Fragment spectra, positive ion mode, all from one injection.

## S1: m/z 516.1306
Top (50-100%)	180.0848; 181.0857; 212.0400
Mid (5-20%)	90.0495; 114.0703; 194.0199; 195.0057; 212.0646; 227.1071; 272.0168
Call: Precursor ion composition C19H28F2NO11S+; no structure assigned. Observed at 457 s.

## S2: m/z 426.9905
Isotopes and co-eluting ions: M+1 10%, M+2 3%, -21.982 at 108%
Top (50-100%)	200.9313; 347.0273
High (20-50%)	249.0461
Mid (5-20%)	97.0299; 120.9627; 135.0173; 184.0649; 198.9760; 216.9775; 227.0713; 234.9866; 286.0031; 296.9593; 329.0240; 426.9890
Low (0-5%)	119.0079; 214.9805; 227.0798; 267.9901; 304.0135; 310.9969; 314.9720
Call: Level 3: C9H14N2O12P2 | [M+Na]+ | Uridine 5'-diphosphate or isomer | O=c1ccn(C2OC(COP(=O)(O)OP(=O)(O)O)C(O)C2O)c(=O)[nH]1. Compound class: Nucleosides, nucleotides, and analogues / Pyrimidine nucleotides. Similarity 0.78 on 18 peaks. Observed at 442 s.
Peak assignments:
  119.0079: C2H3N2O4+
  347.0273: C9H13N2NaO9P+ loss of HPO3
  426.9890: precursor

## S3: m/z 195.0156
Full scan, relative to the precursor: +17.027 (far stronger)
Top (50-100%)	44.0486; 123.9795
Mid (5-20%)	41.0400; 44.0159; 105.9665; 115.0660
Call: The ion is C4H8N2O5P+. This ion alone may not settle the call. (p = 0.98). Observed at 454 s.
Peak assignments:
  41.0400: C3H5+ loss of CH3N2O5P
  44.0486: C2H6N+ loss of C2H2NO5P
  123.9795: CH3NO4P+ loss of C3H5NO

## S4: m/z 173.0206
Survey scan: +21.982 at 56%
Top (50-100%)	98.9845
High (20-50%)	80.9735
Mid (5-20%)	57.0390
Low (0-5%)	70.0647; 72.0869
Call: Ion C3H10O6P+, likely [M+H]+ of C3H9O6P; structure open. (p = 0.99). Observed at 447 s.
Peak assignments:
  80.9735: H2O3P+ loss of C3H8O3
  98.9845: H4O4P+ loss of C3H6O2
Candidates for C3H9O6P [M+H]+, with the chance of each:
  Glycerol 3-phosphate, O=P(O)(O)OCC(O)CO, p=0.26
  Glycerol 2-phosphate, O=P(O)(O)OC(CO)CO, p=0.09
  other, p=0.65

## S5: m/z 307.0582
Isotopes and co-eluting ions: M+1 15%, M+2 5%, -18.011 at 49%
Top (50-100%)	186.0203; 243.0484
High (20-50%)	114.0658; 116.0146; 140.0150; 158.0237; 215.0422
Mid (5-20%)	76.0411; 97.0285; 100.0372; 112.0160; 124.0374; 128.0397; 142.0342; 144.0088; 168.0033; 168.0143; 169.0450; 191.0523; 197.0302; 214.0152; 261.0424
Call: Ion C10H15N2O7S+, likely [M+H]+ of C10H14N2O7S; structure open. Likely class: Carboxylic acids and derivatives. (p = 0.93). Observed at 453 s.
Peak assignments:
  97.0285: C5H5O2+
  140.0150: C6H6NOS+ loss of C4H9NO6
  142.0342: C2H8NO6+ loss of C8H7NOS
  168.0143: C3H6NO7+ loss of C7H9NS
  169.0450: C3H9N2O6+ loss of C7H6OS
  186.0203: C7H8NO3S+ loss of C3H7NO4
  214.0152: C8H8NO4S+ loss of C2H7NO3
  243.0484: C10H11O7+ loss of H4N2S

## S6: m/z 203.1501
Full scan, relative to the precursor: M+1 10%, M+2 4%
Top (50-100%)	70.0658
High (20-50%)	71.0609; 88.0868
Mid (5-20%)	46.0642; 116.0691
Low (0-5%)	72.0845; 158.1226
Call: Ion C8H19N4O2+, likely [M+H]+ of C8H18N4O2; structure open. Likely class: Carboxylic acids and derivatives. (p = 0.98). Observed at 449 s.
Peak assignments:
  46.0642: C2H8N+ loss of C6H11N3O2
  70.0658: C4H8N+ loss of C4H11N3O2
  71.0609: C3H7N2+ loss of C5H12N2O2
  88.0868: C3H10N3+ loss of C5H9NO2

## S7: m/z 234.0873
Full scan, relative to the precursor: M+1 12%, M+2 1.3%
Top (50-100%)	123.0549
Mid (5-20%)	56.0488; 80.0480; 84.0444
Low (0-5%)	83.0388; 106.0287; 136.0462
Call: Ion C11H12N3O3+; neutral C11H11N3O3, RDBE 8; structure open. Observed at 460 s.
Peak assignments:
  56.0488: C3H6N+ loss of C8H6N2O3
  80.0480: C5H6N+ loss of C6H6N2O3
  84.0444: C4H6NO+ loss of C7H6N2O2
  123.0549: C6H7N2O+ loss of C5H5NO2

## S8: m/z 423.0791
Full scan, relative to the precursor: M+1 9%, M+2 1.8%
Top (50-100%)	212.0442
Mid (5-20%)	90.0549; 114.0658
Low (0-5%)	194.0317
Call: The ion is C8H21N6O10P2+. Likely class: Carboxylic acids and derivatives. (p = 1.00). Observed at 453 s.
Peak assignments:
  90.0549: C3H8NO2+
  114.0658: C4H8N3O+

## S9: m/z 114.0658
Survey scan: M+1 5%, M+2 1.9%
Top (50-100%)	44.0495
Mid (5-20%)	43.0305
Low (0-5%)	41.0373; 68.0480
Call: The ion is C4H8N3O+. May be an in-source fragment. (p = 1.00). Observed at 454 s.
Peak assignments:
  44.0495: C2H6N+ loss of C2H2N2O

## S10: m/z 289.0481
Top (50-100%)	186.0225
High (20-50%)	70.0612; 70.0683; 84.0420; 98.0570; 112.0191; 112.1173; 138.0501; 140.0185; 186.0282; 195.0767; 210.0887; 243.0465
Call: The ion is C10H13N2O6S+. This ion alone may not settle the call. (p = 0.92). Observed at 450 s.
Peak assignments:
  140.0185: C2H6NO6+ loss of C8H7NS
  186.0225: C7H8NO3S+ loss of C3H5NO3
  195.0767: C9H11N2O3+ loss of CH2O3S

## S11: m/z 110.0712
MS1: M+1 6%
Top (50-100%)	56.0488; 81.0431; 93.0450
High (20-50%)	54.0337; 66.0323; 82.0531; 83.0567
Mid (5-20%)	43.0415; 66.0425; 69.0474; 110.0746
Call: The ion is C5H8N3+. May be an in-source fragment. (p = 1.00). Observed at 445 s.
Peak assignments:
  54.0337: C3H4N+ loss of C2H4N2
  56.0488: C3H6N+ loss of C2H2N2
  93.0450: C5H5N2+ loss of NH3

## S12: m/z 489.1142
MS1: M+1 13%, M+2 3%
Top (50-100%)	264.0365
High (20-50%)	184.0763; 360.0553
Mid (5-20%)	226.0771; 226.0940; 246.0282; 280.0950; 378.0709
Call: [M]+, C14H27N4O11P2, O(CC1OC(n2ccc(N)nc2=O)C(O)C1O)P(=O)(O)OP(=O)(O)OCC[N+](C)(C)C, Citicoline [level 2] Isomers are not excluded. Class: Nucleosides, nucleotides, and analogues > Pyrimidine nucleotides. Observed at 444 s.

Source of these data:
Species: Homo sapiens
Instrument: ABI Sciex 6600 TripleTOF
This injection: genotype: circLARP2 knockout; material: Cultured cells; strain: PLC/PRF/5 (PLC) hepatocellular carcinoma cell line; chromatography: HILIC; ACQUITY UPLC BEH Amide (100 x 2.1mm,1.7um)
Dataset: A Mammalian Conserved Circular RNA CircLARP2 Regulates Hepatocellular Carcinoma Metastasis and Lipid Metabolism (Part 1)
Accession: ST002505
